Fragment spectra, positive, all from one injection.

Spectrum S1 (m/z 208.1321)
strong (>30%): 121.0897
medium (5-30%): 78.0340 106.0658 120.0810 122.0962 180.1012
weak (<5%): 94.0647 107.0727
Ion formula C12H18NO2+; adduct and structure open. (p = 1.00). It comes off at 0.8 min.
Peak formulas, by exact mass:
  78.0340 = C5H4N+
  94.0647 = C6H8N+
  106.0658 = C7H8N+
  120.0810 = C8H10N+ (C4H8O2 lost)
  122.0962 = C8H12N+ (C4H6O2 lost)
  180.1012 = C10H14NO2+ (C2H4 lost)

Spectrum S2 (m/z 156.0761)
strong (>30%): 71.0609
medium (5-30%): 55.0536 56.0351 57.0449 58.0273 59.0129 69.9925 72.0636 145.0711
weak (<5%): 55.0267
Likely formula C6H9N3O2 ([M+H]+, ion C6H10N3O2+). (p = 0.96). It comes off at 1.0 min.
Peak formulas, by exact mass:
  55.0536 = C4H7+
  57.0449 = C2H5N2+ (C4H5NO2 lost)
  58.0273 = C2H4NO+ (C4H6N2O lost)
  59.0129 = C2H3O2+ (C4H7N3 lost)
  69.9925 = C2NO2+ (C4H10N2 lost)
  71.0609 = C3H7N2+ (C3H3NO2 lost)

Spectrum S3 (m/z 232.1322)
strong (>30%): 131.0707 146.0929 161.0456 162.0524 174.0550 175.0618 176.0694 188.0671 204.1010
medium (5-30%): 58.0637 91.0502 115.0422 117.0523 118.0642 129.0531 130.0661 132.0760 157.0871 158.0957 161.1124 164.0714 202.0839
Likely formula C14H17NO2 ([M+H]+, ion C14H18NO2+). (p = 0.90). It comes off at 1.1 min.
Structure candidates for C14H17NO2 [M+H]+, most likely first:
  7-Diethylamino-4-methylcoumarin, CCN(CC)c1ccc2c(C)cc(=O)oc2c1 0.14
  none of these 0.86
Peak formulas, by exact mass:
  58.0637 = C3H8N+
  118.0642 = C8H8N+
  130.0661 = C9H8N+
  158.0957 = C11H12N+ (C3H6O2 lost)
  164.0714 = C9H10NO2+ (C5H8 lost)
  174.0550 = C10H8NO2+ (C4H10 lost)
  176.0694 = C10H10NO2+ (C4H8 lost)
  204.1010 = C12H14NO2+ (C2H4 lost)

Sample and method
Source given for the study: Marine sponges, algae and tunicates
Study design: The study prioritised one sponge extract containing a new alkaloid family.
Material: marine sponge n-BuOH extract
Extract: n-BuOH partition of EtOH extract
Method: UPLC-QTOF MS/MS, Agilent 6545
Dataset: Marine Specimens Lab
